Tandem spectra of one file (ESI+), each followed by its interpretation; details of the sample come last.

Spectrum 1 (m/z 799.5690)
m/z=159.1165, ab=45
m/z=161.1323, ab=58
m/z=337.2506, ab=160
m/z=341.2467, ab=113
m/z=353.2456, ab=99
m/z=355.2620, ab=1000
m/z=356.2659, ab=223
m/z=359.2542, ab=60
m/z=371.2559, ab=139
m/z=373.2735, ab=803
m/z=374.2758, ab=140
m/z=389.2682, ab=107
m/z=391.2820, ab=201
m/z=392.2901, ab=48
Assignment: The ion is C48H79O9+. This ion alone may not settle the call. tR 5.0 min.
Peak assignments: 389.2682: C24H37O4+; 373.2735: C24H37O3+; 355.2620: C24H35O2+; 341.2467: C23H33O2+; 161.1323: C12H17+; 159.1165: C12H15+

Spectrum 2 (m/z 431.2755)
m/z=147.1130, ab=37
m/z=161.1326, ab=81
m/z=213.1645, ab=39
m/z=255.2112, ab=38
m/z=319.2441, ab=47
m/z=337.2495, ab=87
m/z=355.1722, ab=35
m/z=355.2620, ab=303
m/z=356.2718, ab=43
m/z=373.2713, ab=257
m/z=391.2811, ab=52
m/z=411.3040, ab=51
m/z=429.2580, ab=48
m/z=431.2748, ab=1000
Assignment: The ion is C24H40NaO5+. Possibly formed in the source. tR 5.2 min.
Peak assignments: 431.2748: precursor; 373.2713: C22H38NaO3+ loss of C2H2O2; 356.2718: C24H36O2+•; 337.2495: C22H34NaO+ loss of C2H6O4; 255.2112: C19H27+; 213.1645: C16H21+; 161.1326: C12H17+

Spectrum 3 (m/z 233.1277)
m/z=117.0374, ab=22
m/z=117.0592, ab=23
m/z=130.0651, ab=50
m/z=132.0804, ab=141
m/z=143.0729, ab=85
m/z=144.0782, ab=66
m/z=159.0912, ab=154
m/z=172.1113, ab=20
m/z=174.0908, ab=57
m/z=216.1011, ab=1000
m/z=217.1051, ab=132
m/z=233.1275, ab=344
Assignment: [M+H]+ of Tryptophan ethyl ester (C13H16N2O2); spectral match. CCOC(=O)C(N)Cc1c[nH]c2ccccc12. Belongs to Organic acids and derivatives / Carboxylic acids and derivatives. tR 2.8 min.
Peak assignments: 233.1275: precursor; 174.0908: C11H12NO+ loss of C2H5NO; 172.1113: C12H14N+ loss of CH3NO2; 159.0912: C10H11N2+ tryptophan immonium; 132.0804: C9H10N+ (piece *Cc1c[nH]c2ccccc12); 130.0651: C9H8N+ indolylmethyl (quinolinium)

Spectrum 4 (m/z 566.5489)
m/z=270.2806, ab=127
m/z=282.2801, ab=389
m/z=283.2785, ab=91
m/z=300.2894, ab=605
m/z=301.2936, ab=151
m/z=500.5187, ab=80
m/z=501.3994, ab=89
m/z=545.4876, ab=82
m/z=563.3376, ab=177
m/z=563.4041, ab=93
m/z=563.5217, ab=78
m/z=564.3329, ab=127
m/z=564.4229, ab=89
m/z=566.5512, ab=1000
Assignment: The ion is C36H72NO3+. tR 11.7 min.
Peak assignments: 566.5512: precursor; 500.5187: C35H66N+ loss of CH6O3; 300.2894: C18H38NO2+; 282.2801: C18H36NO+; 270.2806: C17H36NO+

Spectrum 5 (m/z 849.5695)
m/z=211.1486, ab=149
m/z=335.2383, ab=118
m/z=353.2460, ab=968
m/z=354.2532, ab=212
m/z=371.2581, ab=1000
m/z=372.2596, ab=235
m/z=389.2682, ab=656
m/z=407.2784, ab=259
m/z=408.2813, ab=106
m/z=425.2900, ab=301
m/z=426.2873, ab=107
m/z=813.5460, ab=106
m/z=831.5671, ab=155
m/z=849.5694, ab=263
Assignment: The ion is C48H81O12+. tR 3.6 min.
Peak assignments: 849.5694: precursor; 425.2900: C24H41O6+; 407.2784: C24H39O5+; 389.2682: C24H37O4+; 371.2581: C24H35O3+; 335.2383: C24H31O+; 211.1486: C16H19+

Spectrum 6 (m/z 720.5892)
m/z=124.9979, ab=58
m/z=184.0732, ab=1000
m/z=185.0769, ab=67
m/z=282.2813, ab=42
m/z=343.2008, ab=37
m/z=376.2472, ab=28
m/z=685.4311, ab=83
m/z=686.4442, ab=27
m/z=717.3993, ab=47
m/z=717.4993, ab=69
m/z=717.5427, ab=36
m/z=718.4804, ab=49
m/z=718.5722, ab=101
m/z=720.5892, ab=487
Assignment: ether phosphatidylcholine; PC O-32:0; C40H82NO7P; [M+H]+. tR 10.7 min.
Peak assignments: 720.5892: precursor; 184.0732: C5H15NO4P+

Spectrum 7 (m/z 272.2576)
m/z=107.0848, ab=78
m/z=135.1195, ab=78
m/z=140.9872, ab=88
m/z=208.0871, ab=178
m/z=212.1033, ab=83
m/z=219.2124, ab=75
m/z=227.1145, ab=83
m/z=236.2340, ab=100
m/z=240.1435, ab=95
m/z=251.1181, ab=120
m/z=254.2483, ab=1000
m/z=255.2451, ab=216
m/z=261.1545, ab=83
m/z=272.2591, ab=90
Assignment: The ion is C16H34NO2+. tR 6.0 min.
Peak assignments: 272.2591: precursor; 254.2483: C16H32NO+ loss of H2O; 107.0848: C8H11+

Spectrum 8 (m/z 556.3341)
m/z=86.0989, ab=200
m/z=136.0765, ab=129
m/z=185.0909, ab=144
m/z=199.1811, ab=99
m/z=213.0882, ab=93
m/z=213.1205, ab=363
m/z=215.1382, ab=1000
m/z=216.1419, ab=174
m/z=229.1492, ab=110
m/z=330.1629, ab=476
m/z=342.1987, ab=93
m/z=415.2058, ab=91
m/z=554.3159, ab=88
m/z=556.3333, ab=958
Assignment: Ion C26H46N5O8+, likely [M+H]+ of C26H45N5O8; structure open. Likely class: Polypeptides. tR 2.8 min.
Peak assignments: 556.3333: precursor; 342.1987: C11H28N5O7+; 330.1629: C9H24N5O8+; 213.1205: C5H17N4O5+; 213.0882: C9H13N2O4+; 199.1811: C11H23N2O+; 185.0909: C6H11N5O2+•; 136.0765: C8H10NO+
Structure candidates for C26H45N5O8 [M+H]+, most likely first: 0.07 CCC(C)C(N)C(=O)NC(C(=O)NC(CC(=O)O)C(=O)N1CCCC1C(=O)NC(C(=O)O)C(C)C)C(C)CC (in silico); 0.04 CCC(C)C(NC(=O)C(N)CC(C)C)C(=O)NC(CC(=O)O)C(=O)N1CCCC1C(=O)NC(C(=O)O)C(C)C (in silico); 0.03 CC(C)CC(N)C(=O)NC(CC(C)C)C(=O)NC(CC(=O)O)C(=O)N1CCCC1C(=O)NC(C(=O)O)C(C)C (in silico); 0.86 something else

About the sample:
Source: Mus musculus
Mass spectrometer: maXis
Sample: strain: FVB; health: NASH driven HCC, TGFbrko; antibiotics: none; method: reverse phase C18, ESI positive, maXis Impact HD; material: feces; extract: ethanol-water (9:1); time: 5 months; treatment: high-fat diet
Study: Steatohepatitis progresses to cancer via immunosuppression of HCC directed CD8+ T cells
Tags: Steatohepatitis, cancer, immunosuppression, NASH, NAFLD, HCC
